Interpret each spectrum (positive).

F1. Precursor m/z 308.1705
101.060:100[C5H9O2+] 69.034:75[C4H5O+] 87.044:61[C4H7O2+] 83.049:47[C5H7O+] 105.055:22[C4H9O3+] 187.097:19[C9H15O4+] 169.086:14[C9H13O3+] 55.055:12[C4H7+] 173.081:9[C8H13O4+] 155.070:9[C8H11O3+] 205.107:8[C9H17O5+] 191.092:5[C8H15O5+] 119.071:5[C5H11O3+] 102.063:5
Result: Ion C13H26NO7+, likely [M+NH4]+ of C13H22O7; structure open. Confidence 0.97. tR 3.2 min.
Possible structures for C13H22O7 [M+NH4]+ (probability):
COC(=O)CC(C)OC(=O)CC(C)OC(=O)CC(C)O (0.12)
3-[3-(4-hydroxybutanoyloxy)pentanoyloxy]butanoic acid, CCC(CC(=O)OC(C)CC(=O)O)OC(=O)CCCO (0.04)
none of these (0.84)

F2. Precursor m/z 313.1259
313.126:100[precursor] 213.074:21[C8H14NaO5+] 227.089:20[C9H16NaO5+ loss of C4H6O2] 209.079:19[C9H14NaO4+] 166.087:5 195.063:4[C8H12NaO4+] 127.037:4[C4H8NaO3+] 126.092:3 228.092:2 210.083:2 214.077:2 141.053:1[C5H10NaO3+] 83.086:1[C6H11+] 167.090:1
Result: Ion C13H22NaO7+, likely [M+Na]+ of C13H22O7; structure open. Confidence 0.97. tR 3.3 min.
Possible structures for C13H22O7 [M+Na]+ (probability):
COC(=O)CC(C)OC(=O)CC(C)OC(=O)CC(C)O (0.13)
none of these (0.87)

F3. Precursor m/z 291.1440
101.060:100[C5H9O2+] 69.034:83[C4H5O+] 87.044:65[C4H7O2+] 83.049:47[C5H7O+] 133.065:28[C9H9O+] 100.076:27 55.055:20[C4H7+] 259.144:18 105.055:17[C4H9O3+] 175.076:12[C11H11O2+] 204.139:6 169.086:6[C9H13O3+] 155.070:5[C8H11O3+] 222.149:5
Result: Ion C13H23O7+, likely [M+H]+ of C13H22O7; structure open. Confidence 0.95. tR 3.3 min.

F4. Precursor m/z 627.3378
180.102:100[C10H14NO2+] 377.171:98[C19H25N2O6+] 378.174:24 502.255:19[C26H36N3O7+] 181.105:17 359.160:15[C19H23N2O5+] 126.092:13[C7H12NO+] 343.164:11[C16H25NO7+•] 86.096:10[C5H12N+] 301.155:9[C17H21N2O3+] 466.233:9[C26H32N3O5+] 83.086:8[C6H11+] 166.087:7[C9H12NO2+] 89.060:7
Result: Ion C33H47N4O8+, likely [M+H]+ of C33H46N4O8; structure open. Class: Tetrapyrroles and derivatives. Confidence 0.95. tR 3.3 min.

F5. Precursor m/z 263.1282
165.055:100[C9H9O3+ loss of C6H10O] 72.081:89 203.107:52[C13H15O2+ loss of C2H4O2] 223.097:35[C12H15O4+ loss of C3H4] 205.086:15[C12H13O3+ loss of C3H6O] 161.060:10[C10H9O2+] 138.092:8 98.060:8 204.110:6 154.123:6 149.060:6[C9H9O2+] 193.087:5[C11H13O3+ loss of C4H6O] 163.076:5[C10H11O2+] 93.070:4
Result: Composition C15H19O4+; not identified further. Confidence 0.93. tR 3.3 min.

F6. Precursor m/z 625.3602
344.173:100[C19H24N2O4+•] 180.102:69[C10H14NO2+] 468.250:66[C26H34N3O5+] 301.155:42[C17H21N2O3+] 343.166:34[C19H23N2O4+] 345.177:22 593.334:21[C33H45N4O6+ loss of CH4O] 126.092:21[C7H12NO+] 469.253:20 377.171:15[C19H25N2O6+] 83.086:14[C6H11+] 329.150:13[C18H21N2O4+] 231.113:13[C13H15N2O2+] 285.160:11[C17H21N2O2+]
Result: Ion C34H49N4O7+, likely [M+H]+ of C34H48N4O7; structure open. Class: Tetrapyrroles and derivatives. Confidence 0.95. tR 3.4 min.

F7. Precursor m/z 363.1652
69.034:100[C4H5O+] 87.044:35[C4H7O2+] 155.071:16[C8H11O3+] 173.081:8[C8H13O4+] 105.055:7[C4H9O3+] 191.092:4 70.037:4 259.118:2 88.047:1 156.074:1
Result: Composition C16H27O9+; not identified further. Class: Carboxylic acids and derivatives. Confidence 1.00. tR 3.4 min.

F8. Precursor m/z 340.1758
126.092:100[C7H12NO+] 83.086:21[C6H11+] 62.061:16[C2H8NO+] 55.055:12[C4H7+] 105.070:11[C8H9+] 95.086:9[C7H11+] 287.164:8 121.102:8[C9H13+] 81.070:8[C6H9+] 340.178:8[precursor] 322.274:7 145.101:7[C11H13+] 107.086:6[C8H11+] 127.095:6
Result: Composition C17H26NO6+; not identified further. Confidence 0.91. tR 3.5 min.

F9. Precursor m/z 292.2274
292.227:100[precursor] 168.102:54[C9H14NO2+] 80.050:19 108.081:15 150.092:7[C9H12NO+] 81.070:4[C6H9+] 126.092:4 95.086:4[C7H11+] 190.087:4 166.086:3[C9H12NO2+] 232.097:3 169.105:3 83.086:3[C6H11+] 69.070:3[C5H9+]
Result: Composition C18H30NO2+; not identified further. Confidence 0.98. tR 3.6 min.

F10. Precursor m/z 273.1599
148.076:100[C9H10NO+] 273.160:58[precursor] 120.081:45[C8H10N+] 150.092:14[C9H12NO+] 245.165:12[C15H21N2O+ loss of CO] 124.076:11[C7H10NO+] 149.079:8 200.108:6[C13H14NO+ loss of C3H7NO] 134.097:4 126.092:3 121.084:3 95.086:3 173.133:3 255.149:3
Result: Best ion formula, uncertain: C16H21N2O2+. May be an in-source fragment. Confidence 0.53. tR 3.6 min.

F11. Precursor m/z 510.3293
206.082:100[C11H12NO3+] 277.216:97[C18H29O2+] 180.102:59[C10H14NO2+] 81.070:50[C6H9+] 207.085:41 85.029:40[C4H5O2+] 125.096:39[C8H13O+] 95.086:37[C7H11+] 189.113:37[C9H17O4+] 109.101:35[C8H13+] 99.080:34[C6H11O+] 295.227:34 151.112:33[C10H15O+] 67.055:33[C5H7+]
Result: Composition C24H48NO10+; not identified further. Confidence 0.90. tR 3.6 min.

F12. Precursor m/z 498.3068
481.280:100[C26H41O8+ loss of NH3] 99.044:89[C5H7O2+] 463.269:60[C26H39O7+ loss of H2O + NH3] 180.102:35[C10H14NO2+] 482.284:31 409.237:28[C26H33O4+ loss of H11NO4] 427.249:23[C26H35O5+ loss of H9NO3] 81.070:22[C6H9+] 71.049:22[C4H7O+] 59.050:20[C3H7O+] 251.180:20[C19H23+] 133.102:20[C10H13+] 159.117:19[C12H15+] 95.086:18[C7H11+]
Result: Best ion formula, uncertain: C26H44NO8+. Confidence 0.81. tR 3.6 min.

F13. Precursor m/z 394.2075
69.034:100[C4H5O+] 83.049:40[C5H7O+] 87.044:36[C4H7O2+] 101.060:22[C5H9O2+] 155.070:19[C8H11O3+] 173.081:14[C8H13O4+] 169.086:11[C9H13O3+] 105.055:9[C4H9O3+] 191.092:8[C8H15O5+] 187.097:6[C9H15O4+] 70.037:5 273.133:5[C13H21O6+] 259.118:4[C12H19O6+] 55.055:4
Result: Ion C17H32NO9+, likely [M+NH4]+ of C17H28O9; structure open. Class: Carboxylic acids and derivatives. Confidence 0.99. tR 3.7 min.

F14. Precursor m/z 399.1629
399.163:100[precursor] 227.089:36[C9H16NaO5+] 313.126:28[C13H22NaO7+ loss of C4H6O2] 195.063:22[C8H12NaO4+] 295.115:20[C13H20NaO6+] 281.100:16[C12H18NaO6+] 209.079:11[C9H14NaO4+] 213.074:8[C8H14NaO5+] 314.129:4 72.081:3 228.093:3 296.119:3 127.037:3[C4H8NaO3+] 282.103:3
Result: Ion C17H28NaO9+, likely [M+Na]+ of C17H28O9; structure open. Class: Carboxylic acids and derivatives. Confidence 0.98. tR 3.7 min.

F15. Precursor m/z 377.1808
69.034:100[C4H5O+] 87.044:37[C4H7O2+] 83.049:34[C5H7O+] 101.060:19[C5H9O2+] 155.071:14[C8H11O3+] 105.055:10[C4H9O3+] 173.081:10[C8H13O4+] 222.058:6 191.092:5[C8H15O5+] 169.086:4[C9H13O3+] 70.037:4 261.183:4 55.055:4 187.097:2
Result: Ion C17H29O9+, likely [M+H]+ of C17H28O9; structure open. Confidence 0.91. tR 3.7 min.
Possible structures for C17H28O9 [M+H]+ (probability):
COC(=O)CC(C)OC(=O)CC(C)OC(=O)CC(C)OC(=O)CC(C)O (in silico) (0.15)
COC(C)CC(=O)OC(C)CC(=O)OC(C)CC(=O)OC(C)CC(=O)O (in silico) (0.03)
none of these (0.82)

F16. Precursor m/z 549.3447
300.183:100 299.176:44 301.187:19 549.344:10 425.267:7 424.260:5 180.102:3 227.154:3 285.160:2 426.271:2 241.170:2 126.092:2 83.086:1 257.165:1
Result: No confident match or formula. tR 3.7 min.

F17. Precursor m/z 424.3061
371.258:100[C24H35O3+ loss of 2 H2O + NH3] 353.248:60[C24H33O2+ loss of H9NO3] 372.262:27 389.269:26[C24H37O4+ loss of H2O + NH3] 180.102:25[C10H14NO2+] 81.070:23[C6H9+] 95.086:21[C7H11+] 335.237:18[C24H31O+ loss of H11NO4] 354.251:17 119.086:16[C9H11+] 133.102:16[C10H13+] 93.070:15[C7H9+] 107.086:14[C8H11+] 255.211:14
Result: Composition C24H42NO5+; not identified further. Confidence 1.00. tR 3.7 min.

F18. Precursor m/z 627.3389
377.171:100[C19H25N2O6+] 126.092:37[C7H12NO+] 184.097:25[C9H14NO3+] 166.087:25[C9H12NO2+] 180.102:25[C10H14NO2+] 162.113:18[C7H16NO3+] 378.174:18 291.171:17[C16H23N2O3+] 502.255:16[C26H36N3O7+] 83.086:12[C6H11+] 359.161:11[C19H23N2O5+] 55.055:9[C4H7+] 150.092:7[C9H12NO+] 466.234:6[C26H32N3O5+]
Result: Ion C33H47N4O8+, likely [M+H]+ of C33H46N4O8; structure open. Class: Tetrapyrroles and derivatives. Confidence 0.92. tR 3.7 min.

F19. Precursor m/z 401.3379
401.338:100[precursor] 72.081:81[C4H10N+] 383.327:34[C22H43N2O3+ loss of H2O] 348.290:28[C22H38NO2+ loss of 2 H2O + NH3] 365.316:25[C22H41N2O2+ loss of 2 H2O] 81.070:23[C6H9+] 366.300:21[C22H40NO3+ loss of H2O + NH3] 95.086:19[C7H11+] 200.129:15[C10H18NO3+] 73.065:15[C4H9O+] 331.191:13 109.101:12[C8H13+] 147.117:11[C11H15+] 313.180:11
Result: Ion C22H45N2O4+, likely [M+H]+ of C22H44N2O4; structure open. Confidence 0.93. tR 3.8 min.

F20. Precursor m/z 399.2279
168.102:100[C9H14NO2+] 293.186:34[C16H25N2O3+] 107.049:34[C7H7O+] 108.081:16[C7H10N+] 275.176:15[C16H23N2O2+] 150.092:14[C9H12NO+] 274.144:13[C16H20NO3+] 169.105:9 294.190:6 126.092:4 276.179:2 108.053:2 275.148:2 180.102:2
Result: Ion C23H31N2O4+, likely [M+H]+ of C23H30N2O4; structure open. Confidence 0.85. tR 3.8 min.

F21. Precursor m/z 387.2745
81.070:100[C6H9+] 67.055:64[C5H7+] 107.086:52[C8H11+] 135.117:51[C10H15+] 109.101:50[C8H13+] 93.070:48[C7H9+] 95.086:44[C7H11+] 133.102:42[C10H13+] 123.117:41[C9H15+] 277.216:35[C18H29O2+] 145.043:34 177.128:33[C12H17O+] 121.101:32[C9H13+] 155.107:30[C9H15O2+]
Result: Ion C21H39O6+, likely [M+H]+ of C21H38O6; structure open. Confidence 0.87. tR 3.8 min.

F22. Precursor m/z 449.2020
69.034:100[C4H5O+] 155.071:20[C8H11O3+] 87.044:20[C4H7O2+] 173.081:7[C8H13O4+] 259.118:4 105.055:4 70.037:3 191.092:3 156.074:2 277.129:1 88.048:1 180.102:1 241.107:1
Result: Composition C20H33O11+; not identified further. Class: Carboxylic acids and derivatives. Confidence 1.00. tR 3.8 min.

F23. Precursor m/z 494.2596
69.034:100[C4H5O+] 155.071:39[C8H11O3+] 204.066:29[C11H10NO3+] 180.102:25[C10H14NO2+] 259.118:21[C12H19O6+] 182.082:20[C9H12NO3+] 87.044:20[C4H7O2+] 165.055:15[C9H9O3+] 81.070:14[C6H9+] 173.081:12[C8H13O4+] 136.076:11[C8H10NO+] 109.101:10[C8H13+] 277.128:10[C12H21O7+] 279.232:9[C18H31O2+]
Result: Best ion formula, uncertain: C22H40NO11+. Confidence 0.82. tR 3.8 min.

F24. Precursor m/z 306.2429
306.243:100[precursor] 80.050:27[C5H6N+] 180.102:8[C10H14NO2+] 181.106:4 69.070:2[C5H9+] 83.086:2[C6H11+] 55.055:1[C4H7+] 81.053:1 57.070:1 97.101:1 126.092:1 81.070:1
Result: Composition C19H32NO2+; not identified further. Confidence 1.00. tR 3.8 min.

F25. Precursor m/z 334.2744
334.274:100[precursor] 91.054:48[C7H7+] 210.113:48 179.071:47 242.212:24[C14H28NO2+ loss of C7H8] 95.086:14[C7H11+] 81.070:11[C6H9+] 58.066:11[C3H8N+] 121.101:11[C9H13+] 97.065:8[C6H9O+] 69.070:7[C5H9+] 135.117:7[C10H15+] 105.070:7[C8H9+] 109.102:7[C8H13+]
Result: Ion C21H36NO2+, likely [M]+ of C21H36NO2; structure open. Confidence 0.92. tR 3.9 min.
Possible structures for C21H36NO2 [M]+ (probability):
C[N+](C)(CCCCCCCCCCCC(=O)O)Cc1ccccc1 (in silico) (0.18)
none of these (0.82)

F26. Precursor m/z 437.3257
95.086:100[C7H11+] 365.284:86[C26H37O+ loss of H8O4] 383.295:77[C26H39O2+ loss of 3 H2O] 213.164:65[C16H21+] 401.305:60[C26H41O3+ loss of 2 H2O] 113.096:52[C7H13O+] 231.175:35[C16H23O+] 347.274:33[C26H35+ loss of H10O5] 366.288:27 81.070:26[C6H9+] 147.117:26[C11H15+] 239.180:23[C18H23+] 145.102:23[C11H13+] 119.086:23[C9H11+]
Result: Ion C26H45O5+, likely [M+H]+ of C26H44O5; structure open. Class: Steroids and steroid derivatives. Confidence 0.78. tR 3.9 min.

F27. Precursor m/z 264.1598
86.097:100[C5H12N+] 132.102:64[C6H14NO2+] 105.070:45[C8H9+] 218.154:8[C14H20NO+ loss of CH2O2] 133.106:5 87.100:4 106.074:3 133.065:2 264.160:2[precursor] 91.054:2 219.158:2 119.086:1 91.891:1 81.070:1
Result: Ion C15H22NO3+, likely [M+H]+ of C15H21NO3; structure open. Class: Carboxylic acids and derivatives. Confidence 0.99. tR 4.0 min.

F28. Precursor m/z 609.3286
180.102:100[C10H14NO2+] 305.150:36[C16H21N2O4+] 301.155:34[C17H21N2O3+] 287.139:29[C16H19N2O3+] 181.106:10 168.102:10[C9H14NO2+] 302.159:8 306.154:6 162.113:5[C7H16NO3+] 166.087:5[C9H12NO2+] 245.129:5[C14H17N2O2+] 293.186:5[C16H25N2O3+] 305.186:5[C17H25N2O3+] 126.092:4
Result: Composition C33H45N4O7+; not identified further. Class: Tetrapyrroles and derivatives. Confidence 0.97. tR 4.0 min.

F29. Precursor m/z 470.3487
180.102:100[C10H14NO2+] 95.086:24[C7H11+] 165.091:23[C10H13O2+] 81.070:23[C6H9+] 107.086:22[C8H11+] 109.101:20[C8H13+] 119.086:20[C9H11+] 399.289:18[C26H39O3+ loss of H9NO3] 381.279:18[C26H37O2+ loss of H11NO4] 93.070:17[C7H9+] 133.102:16[C10H13+] 145.102:16[C11H13+] 121.102:16[C9H13+] 147.117:15[C11H15+]
Result: Composition C26H48NO6+; not identified further. Confidence 0.90. tR 4.0 min.

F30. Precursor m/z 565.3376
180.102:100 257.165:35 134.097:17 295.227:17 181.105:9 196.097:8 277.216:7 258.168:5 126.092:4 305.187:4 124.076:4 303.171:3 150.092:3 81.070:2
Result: Unassigned. tR 4.0 min.

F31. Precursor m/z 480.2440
69.034:100[C4H5O+] 83.049:25[C5H7O+] 155.070:23[C8H11O3+] 87.044:23[C4H7O2+] 173.081:10[C8H13O4+] 101.060:9[C5H9O2+] 259.118:7[C12H19O6+] 169.086:6[C9H13O3+] 70.037:4 191.092:4[C8H15O5+] 105.055:4 277.128:3 273.134:2 187.097:2
Result: Ion C21H38NO11+, likely [M+NH4]+ of C21H34O11; structure open. Class: Carboxylic acids and derivatives. Confidence 1.00. tR 4.0 min.

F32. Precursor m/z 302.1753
302.175:100[precursor] 86.097:54[C5H12N+] 123.044:37[C7H7O2+] 112.076:29[C6H10NO+] 179.131:9[C11H17NO+•] 201.092:7[C13H13O2+] 182.154:6[C11H20NO+] 84.081:5[C5H10N+] 69.070:4[C5H9+] 189.091:4[C12H13O2+] 180.139:3[C11H18NO+] 149.060:3[C9H9O2+] 138.092:3[C8H12NO+] 175.076:3[C11H11O2+]
Result: Composition C18H24NO3+; not identified further. Confidence 1.00. tR 4.0 min.

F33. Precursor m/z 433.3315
127.112:100[C8H15O+] 397.310:86[C27H41O2+ loss of 2 H2O] 109.101:80[C8H13+] 379.300:79[C27H39O+ loss of 3 H2O] 213.164:79[C16H21+] 95.086:61[C7H11+] 81.070:58[C6H9+] 134.027:52 231.174:51[C16H23O+] 180.102:48 305.150:47 147.117:43[C11H15+] 107.086:40[C8H11+] 380.303:38
Result: Composition C27H45O4+; not identified further. Class: Steroids and steroid derivatives. Confidence 1.00. tR 4.1 min.

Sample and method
Organism or sample type: Homo sapiens
Instrument: Q Exactive
Study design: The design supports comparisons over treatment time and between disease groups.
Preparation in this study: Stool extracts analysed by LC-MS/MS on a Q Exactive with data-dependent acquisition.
Time: week 3
Clinical group: inflammatory bowel disease
Material: feces
Data set: Untargeted Metabolomics Samples UCSD
Repository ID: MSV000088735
